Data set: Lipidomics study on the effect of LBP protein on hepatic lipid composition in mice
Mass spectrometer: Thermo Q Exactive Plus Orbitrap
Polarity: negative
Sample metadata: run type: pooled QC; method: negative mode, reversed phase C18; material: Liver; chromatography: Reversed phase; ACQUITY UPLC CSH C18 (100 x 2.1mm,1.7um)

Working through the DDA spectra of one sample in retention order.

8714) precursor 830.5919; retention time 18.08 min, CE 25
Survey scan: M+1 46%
(110.9274 7%) / (279.2327 100%) <C18H31O2-> / (281.2479 12%) <C18H33O2-> / (283.2648 33%) <C18H35O2-> / (300.1785 5%) / (301.2021 10%) <C16H29O5-> / (301.2422 15%) / (420.9469 5%) /
(770.5690 67%) <C43H81NO8P- (C2H4O2 lost)>
-> PC 36:2, C44H84NO8P, [M+HCOO]-; phosphatidylcholine by its class-specific fragments. Only the total of carbons and double bonds is known.

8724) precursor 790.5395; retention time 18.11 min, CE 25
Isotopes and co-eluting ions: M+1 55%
(92.8798 10%) / (168.0498 13%) / (175.0110 13%) / (198.7670 11%) / (283.2359 17%) / (283.2639 55%) <C18H35O2-> / (327.2323 100%) <C22H31O2-> / (480.3124 16%) <C30H42NO4-> /
(790.5383 48%) <precursor>
-> C45H77NO8P-; most likely C45H78NO8P as [M-H]-. No structure assigned. Likely class: Glycerophospholipids. (p = 0.96)

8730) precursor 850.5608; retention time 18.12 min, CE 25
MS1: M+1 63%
(254.8583 12%) / (255.2329 61%) <C16H31O2-> / (261.1412 12%) / (283.2449 32%) / (301.2328 33%) / (327.1085 12%) / (327.2332 100%) <C22H31O2-> / (480.3139 20%) /
(790.5411 89%) / (836.8184 13%)
-> phosphatidylcholine; PC 16:0_22:6; C46H80NO8P; [M+HCOO]-.

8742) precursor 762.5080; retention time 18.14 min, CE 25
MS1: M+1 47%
(110.9422 7%) / (245.1669 7%) / (255.2324 86%) <C16H31O2-> / (283.2425 42%) <C21H31-> / (327.2325 100%) <C22H31O2-> / (452.2760 25%) / (762.5031 42%) <precursor>
-> C43H73NO8P-; most likely C43H74NO8P as [M-H]-. No structure assigned. Likely class: Glycerophospholipids. (p = 1.00)

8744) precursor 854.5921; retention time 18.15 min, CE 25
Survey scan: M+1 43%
(283.2640 34%) <C18H35O2-> / (303.2328 100%) <C20H31O2-> / (578.4656 9%) / (794.5682 53%) <C45H81NO8P- (C2H4O2 lost)>
-> C47H85NO10P-; most likely C46H84NO8P as [M+HCOO]-. No structure assigned. Likely class: Glycerophospholipids. (p = 0.98)

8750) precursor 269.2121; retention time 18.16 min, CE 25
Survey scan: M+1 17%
(110.9364 3%) / (225.2213 7%) <C15H29O- (CO2 lost)> / (251.2003 2%) / (269.2120 100%) <precursor>
-> The ion is C16H29O3-. (p = 0.96)

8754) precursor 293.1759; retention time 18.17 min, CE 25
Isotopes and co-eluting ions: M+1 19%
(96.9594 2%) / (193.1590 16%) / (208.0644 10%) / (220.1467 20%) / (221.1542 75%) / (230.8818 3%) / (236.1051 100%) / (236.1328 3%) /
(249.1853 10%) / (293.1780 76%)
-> Unassigned.

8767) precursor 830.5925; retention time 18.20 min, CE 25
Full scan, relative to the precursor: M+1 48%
(229.7401 7%) / (255.2317 9%) / (279.2322 100%) <C18H31O2-> / (281.2468 9%) / (283.2653 39%) / (301.2164 8%) <C20H29O2-> / (327.2330 8%) <C22H31O2-> / (752.6450 8%) /
(762.5176 7%) / (770.5707 77%) <C43H81NO8P- (C2H4O2 lost)>
-> Level 3: PC 18:0_18:2 | C44H84NO8P | [M+HCOO]-.

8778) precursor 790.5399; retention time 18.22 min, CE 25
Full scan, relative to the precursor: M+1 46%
(168.0384 10%) / (226.1383 8%) / (228.7346 16%) / (255.2327 14%) <C16H31O2-> / (283.2391 32%) / (283.2653 54%) / (301.2172 11%) <C20H29O2-> / (327.2333 100%) <C22H31O2-> /
(480.3085 11%) <C23H47NO7P-> / (790.5381 46%) <precursor>
-> C45H77NO8P-; most likely C45H78NO8P as [M-H]-. No structure assigned. Likely class: Glycerophospholipids. (p = 0.95)

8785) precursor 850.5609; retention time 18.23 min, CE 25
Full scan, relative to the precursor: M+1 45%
(142.9312 7%) / (229.1943 10%) / (255.2324 53%) <C16H31O2-> / (283.2427 36%) <C21H31-> / (301.2043 15%) <C19H27NO2-•> / (327.2330 87%) <C22H31O2-> / (789.4100 9%) / (790.5388 100%) <C45H77NO8P- (C2H4O2 lost)>
-> Lipid: PC 16:0_22:6 (C46H80NO8P, [M+HCOO]-).

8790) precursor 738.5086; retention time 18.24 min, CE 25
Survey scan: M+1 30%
(120.9134 8%) / (214.8902 9%) / (255.2322 48%) <C16H31O2-> / (279.2328 10%) <C18H31O2-> / (301.2266 16%) / (303.2323 100%) <C20H31O2-> / (313.0788 8%) / (331.9912 9%) /
(486.7025 8%) / (738.5040 26%) <precursor>
-> C41H73NO8P-; most likely C41H74NO8P as [M-H]-. No structure assigned. Likely class: Glycerophospholipids. (p = 0.96)

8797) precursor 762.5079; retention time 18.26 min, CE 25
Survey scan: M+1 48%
(140.0115 8%) <C2H7NO4P-> / (230.0040 10%) / (236.8366 8%) / (255.2337 81%) / (283.2423 45%) <C21H31-> / (327.2329 100%) <C22H31O2-> / (452.2786 27%) <C21H43NO7P-> / (486.2529 9%) /
(561.6537 10%) / (762.5031 39%) <precursor>
-> PE 16:0_22:6, C43H74NO8P, [M-H]-; phosphatidylethanolamine by its class-specific fragments.

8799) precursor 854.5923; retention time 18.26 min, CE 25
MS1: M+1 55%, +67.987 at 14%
(92.9966 8%) / (283.2648 45%) <C18H35O2-> / (303.2326 100%) <C20H31O2-> / (794.5681 63%) <C45H81NO8P- (C2H4O2 lost)> / (796.3009 9%)
-> Head-group and chain ions give phosphatidylcholine: PC 18:0_20:4, C46H84NO8P, [M+HCOO]-. Chain lengths come from the fragments; sn-positions and double-bond positions are open.

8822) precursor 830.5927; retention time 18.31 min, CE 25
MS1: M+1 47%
(100.8528 6%) / (248.0269 5%) / (279.2331 100%) <C18H31O2-> / (283.2643 25%) <C18H35O2-> / (327.2343 11%) / (508.3477 7%) / (698.9370 6%) / (762.5080 7%) /
(770.5715 66%) <C43H81NO8P- (C2H4O2 lost)>
-> [M+HCOO]- of PC 18:0_18:2, C44H84NO8P (rule-based lipid annotation).

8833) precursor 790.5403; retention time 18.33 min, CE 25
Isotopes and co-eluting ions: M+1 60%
(185.9175 10%) / (196.0386 11%) <C5H11NO5P-> / (255.2333 11%) <C16H31O2-> / (283.2641 52%) <C18H35O2-> / (327.2325 100%) <C22H31O2-> / (430.8485 10%) / (480.3081 24%) <C23H47NO7P-> / (693.0652 11%) /
(721.9684 10%) / (790.5378 59%) <precursor>
-> Head-group and chain ions give phosphatidylethanolamine: PE 18:0_22:6, C45H78NO8P, [M-H]-.

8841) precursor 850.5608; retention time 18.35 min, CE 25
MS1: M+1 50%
(110.9414 11%) / (144.9017 11%) / (226.7789 21%) / (255.2336 61%) <C16H31O2-> / (283.2424 28%) <C21H31-> / (301.2248 20%) / (327.2329 92%) <C22H31O2-> / (480.3076 21%) <C27H44O7-•> /
(711.6534 9%) / (790.5376 100%) <C45H77NO8P- (C2H4O2 lost)>
-> Fragments are those of a phosphatidylcholine. Mass fits PC 16:0_22:6, C46H80NO8P, as [M+HCOO]-.

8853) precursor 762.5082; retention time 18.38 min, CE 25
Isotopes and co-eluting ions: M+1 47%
(110.9405 8%) / (121.1024 6%) <C9H13-> / (144.9055 7%) / (255.2327 79%) <C16H31O2-> / (283.2425 42%) <C21H31-> / (301.2087 18%) / (327.2328 100%) <C22H31O2-> / (452.2792 15%) <C28H38NO4-> /
(657.6859 6%) / (762.5107 44%) <precursor>
-> C43H73NO8P-; most likely C43H74NO8P as [M-H]-. No structure assigned. Likely class: Glycerophospholipids. (p = 0.99)

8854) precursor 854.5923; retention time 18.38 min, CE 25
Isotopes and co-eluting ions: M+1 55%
(168.0499 8%) / (181.7829 7%) / (200.2420 7%) / (210.8266 7%) / (237.9566 8%) / (283.2639 30%) <C18H35O2-> / (301.2275 23%) / (303.2332 100%) <C20H31O2-> /
(794.5682 65%) <C45H81NO8P- (C2H4O2 lost)>
-> [M+HCOO]- of PC 18:0_20:4, C46H84NO8P (rule-based lipid annotation).

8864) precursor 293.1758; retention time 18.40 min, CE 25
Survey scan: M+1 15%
(83.1049 2%) / (193.1590 15%) <C13H21O-> / (208.0646 7%) / (220.1467 15%) <C14H20O2-•> / (221.1292 3%) / (221.1542 70%) <C14H21O2- (C3H4O2 lost)> / (236.1050 100%) <C13H16O4-•> / (236.1331 3%) /
(249.1859 8%) <C16H25O2- (CO2 lost)> / (293.1771 68%) <precursor>
-> The ion is C17H25O4-. (p = 1.00)

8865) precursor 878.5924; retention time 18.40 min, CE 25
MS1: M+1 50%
(77.9356 8%) / (168.0446 9%) <C11H6NO-> / (229.1946 10%) / (242.0505 7%) / (283.2693 66%) / (301.2292 23%) / (327.2328 100%) <C22H31O2-> / (508.3397 12%) <C25H51NO7P-> /
(614.0070 7%) / (818.5686 94%) <C47H81NO8P- (C2H4O2 lost)>
-> C49H85NO10P-; most likely C48H84NO8P as [M+HCOO]-. No structure assigned. Likely class: Glycerophospholipids. (p = 0.95)

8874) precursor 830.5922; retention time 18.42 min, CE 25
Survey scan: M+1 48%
(137.1098 4%) / (168.0426 5%) <C4H11NO4P-> / (255.2309 4%) / (279.2327 100%) <C18H31O2-> / (281.2494 8%) / (283.2647 32%) <C18H35O2-> / (327.2327 5%) <C22H31O2-> / (508.3470 6%) /
(762.5308 5%) / (770.5688 67%) <C43H81NO8P- (C2H4O2 lost)>
-> Level 3: PC 18:0_18:2 | C44H84NO8P | [M+HCOO]-.

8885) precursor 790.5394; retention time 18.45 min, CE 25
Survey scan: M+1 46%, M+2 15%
(240.8187 8%) / (255.2331 13%) <C16H31O2-> / (283.2369 16%) / (283.2703 42%) / (301.2077 15%) / (327.2329 100%) <C22H31O2-> / (480.3108 13%) <C30H42NO4-> / (790.5409 42%) <precursor>
-> C45H77NO8P-; most likely C45H78NO8P as [M-H]-. No structure assigned. Likely class: Glycerophospholipids. (p = 0.97)

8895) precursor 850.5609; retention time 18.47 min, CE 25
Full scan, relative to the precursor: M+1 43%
(255.2327 71%) <C16H31O2-> / (283.2421 40%) <C21H31-> / (301.2017 20%) <C16H29O5-> / (301.2415 21%) <C20H31NO-•> / (327.2332 100%) <C22H31O2-> / (366.2832 11%) / (445.4580 10%) / (480.3096 20%) <C23H47NO7P-> /
(730.7302 12%) / (790.5383 94%) <C45H77NO8P- (C2H4O2 lost)>
-> [M+HCOO]- of PC 16:0_22:6, C46H80NO8P (rule-based lipid annotation).

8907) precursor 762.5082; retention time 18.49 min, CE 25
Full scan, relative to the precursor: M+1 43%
(144.8990 6%) / (255.2325 78%) <C16H31O2-> / (283.2432 47%) <C21H31-> / (301.2382 10%) <C17H33O4-> / (327.2326 100%) <C22H31O2-> / (327.2712 9%) / (452.2791 12%) / (563.6551 7%) /
(688.9112 7%) / (762.5088 50%) <precursor>
-> C43H73NO8P-; most likely C43H74NO8P as [M-H]-. No structure assigned. Likely class: Glycerophospholipids. (p = 0.97)

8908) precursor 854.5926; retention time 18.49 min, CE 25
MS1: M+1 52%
(229.7485 13%) / (283.2632 30%) <C18H35O2-> / (292.6793 7%) / (299.8506 7%) / (303.2328 100%) <C20H31O2-> / (397.2326 7%) / (508.3370 13%) / (592.9776 6%) /
(633.6768 7%) / (794.5710 56%) <C45H81NO8P- (C2H4O2 lost)>
-> Lipid: PC 18:0_20:4 (C46H84NO8P, [M+HCOO]-).

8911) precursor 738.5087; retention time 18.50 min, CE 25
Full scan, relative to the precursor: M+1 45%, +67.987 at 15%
(92.9204 9%) / (197.2169 10%) / (206.0417 9%) / (255.2322 43%) <C16H31O2-> / (279.2332 11%) <C18H31O2-> / (279.7137 10%) / (301.2236 14%) / (303.2324 100%) <C20H31O2-> /
(481.1579 10%) / (738.5069 28%) <precursor>
-> C41H73NO8P-; most likely C41H74NO8P as [M-H]-. No structure assigned. Likely class: Glycerophospholipids. (p = 0.96)

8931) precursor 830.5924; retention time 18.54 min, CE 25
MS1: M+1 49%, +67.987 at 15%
(159.9301 7%) / (244.1216 6%) / (279.2320 100%) <C18H31O2-> / (283.2658 34%) / (286.2534 7%) <C20H32N-> / (301.2282 9%) / (327.2319 10%) <C22H31O2-> / (338.1753 7%) <C21H24NO3-> /
(508.3356 11%) / (770.5721 74%) <C43H81NO8P- (C2H4O2 lost)>
-> C45H85NO10P-; most likely C44H84NO8P as [M+HCOO]-. No structure assigned. Likely class: Glycerophospholipids. (p = 0.97)

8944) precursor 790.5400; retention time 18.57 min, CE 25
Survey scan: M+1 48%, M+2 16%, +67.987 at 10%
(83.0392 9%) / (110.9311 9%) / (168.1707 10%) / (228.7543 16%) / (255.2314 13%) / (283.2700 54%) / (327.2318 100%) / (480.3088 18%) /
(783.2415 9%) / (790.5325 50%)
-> No confident match or formula.

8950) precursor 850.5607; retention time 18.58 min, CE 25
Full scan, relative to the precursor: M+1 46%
(150.8713 10%) / (255.2321 56%) <C16H31O2-> / (283.2429 45%) <C21H31-> / (301.2125 32%) / (327.2318 100%) <C22H31O2-> / (394.4463 11%) / (480.3093 18%) <C23H47NO7P-> / (579.0148 13%) /
(687.1339 12%) / (790.5402 100%) <C45H77NO8P- (C2H4O2 lost)>
-> [M+HCOO]- of PC 16:0_22:6, C46H80NO8P (rule-based lipid annotation).

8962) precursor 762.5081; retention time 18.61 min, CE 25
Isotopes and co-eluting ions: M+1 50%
(141.8543 6%) / (255.2323 78%) <C16H31O2-> / (283.2430 40%) <C21H31-> / (301.2231 21%) / (327.2320 100%) <C22H31O2-> / (452.2808 18%) <C28H38NO4-> / (488.0696 6%) / (677.3966 7%) /
(762.5083 53%) <precursor>
-> C43H73NO8P-; most likely C43H74NO8P as [M-H]-. No structure assigned. Likely class: Glycerophospholipids. (p = 0.99)

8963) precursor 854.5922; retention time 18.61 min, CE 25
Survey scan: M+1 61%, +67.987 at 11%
(115.8676 7%) / (248.1852 10%) / (283.2648 36%) <C18H35O2-> / (301.2184 31%) / (303.2324 100%) <C20H31O2-> / (696.6384 12%) / (726.6591 10%) / (794.5678 65%) <C45H81NO8P- (C2H4O2 lost)>
-> PC 18:0_20:4, C46H84NO8P, [M+HCOO]-; phosphatidylcholine by its class-specific fragments.

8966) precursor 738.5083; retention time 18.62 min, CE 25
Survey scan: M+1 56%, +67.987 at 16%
(227.0690 20%) <C7H16O6P-> / (255.2334 51%) <C16H31O2-> / (279.2334 14%) <C18H31O2-> / (301.2228 17%) / (303.2328 100%) <C20H31O2-> / (413.6810 8%) / (602.9147 9%) / (642.4930 9%) /
(738.5095 26%) <precursor>
-> C41H73NO8P-; most likely C41H74NO8P as [M-H]-. No structure assigned. Likely class: Glycerophospholipids. (p = 0.95)

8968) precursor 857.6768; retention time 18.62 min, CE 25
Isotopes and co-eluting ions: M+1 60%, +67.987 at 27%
(115.0512 10%) <C4H7N2O2-> / (168.0414 12%) / (301.2264 33%) / (541.2554 14%) / (595.1985 13%) / (797.6536 100%) <C46H90N2O6P- (C2H4O2 lost)>
-> [M+HCOO]- of SM 42:2;O2, C47H93N2O6P. (p = 0.98)

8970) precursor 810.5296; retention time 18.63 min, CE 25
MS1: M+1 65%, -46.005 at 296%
(152.9952 53%) <C3H6O5P-> / (275.9802 35%) / (283.2643 100%) <C18H35O2-> / (419.2534 41%)
-> The ion is C44H77NO10P-. Likely class: Glycerophospholipids. (p = 0.98)

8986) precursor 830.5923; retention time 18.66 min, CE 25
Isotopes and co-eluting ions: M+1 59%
(168.0451 7%) <C11H6NO-> / (219.8844 6%) / (279.2328 100%) <C18H31O2-> / (279.8531 9%) / (281.2486 12%) <C18H33O2-> / (283.2651 35%) / (301.2326 9%) / (456.1189 7%) /
(770.5714 59%) <C43H81NO8P- (C2H4O2 lost)> / (779.6324 7%)
-> Lipid: PC 36:2 (C44H84NO8P, [M+HCOO]-).

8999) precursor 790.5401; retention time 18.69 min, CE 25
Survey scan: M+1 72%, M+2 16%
(140.0108 12%) <C2H7NO4P-> / (231.1524 10%) / (271.9128 10%) / (275.1006 11%) / (283.2371 19%) / (283.2703 55%) / (301.2254 14%) / (327.2322 100%) <C22H31O2-> /
(480.3127 16%) <C30H42NO4-> / (790.5398 54%) <precursor>
-> C45H77NO8P-; most likely C45H78NO8P as [M-H]-. No structure assigned. Likely class: Glycerophospholipids. (p = 0.96)

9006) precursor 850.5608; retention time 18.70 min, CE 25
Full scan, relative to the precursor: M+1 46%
(144.8986 11%) / (226.0043 11%) <C9H7O5P-•> / (255.2330 50%) <C16H31O2-> / (283.2433 40%) <C21H31-> / (301.2151 28%) / (327.2330 83%) <C22H31O2-> / (403.2341 11%) / (480.3090 19%) <C23H47NO7P-> /
(621.4316 12%) / (790.5408 100%) <C45H77NO8P- (C2H4O2 lost)>
-> [M+HCOO]- of PC 16:0_22:6, C46H80NO8P (rule-based lipid annotation).

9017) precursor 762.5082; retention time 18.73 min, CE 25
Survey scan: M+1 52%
(110.9356 8%) / (255.2333 80%) <C16H31O2-> / (283.2430 47%) <C21H31-> / (301.2054 10%) <C19H27NO2-•> / (301.2388 12%) <C17H33O4-> / (327.2323 100%) <C22H31O2-> / (327.2723 12%) / (452.2784 30%) <C21H43NO7P-> /
(563.6523 9%) / (762.5081 57%) <precursor>
-> C43H73NO8P-; most likely C43H74NO8P as [M-H]-. No structure assigned. Likely class: Glycerophospholipids. (p = 0.98)
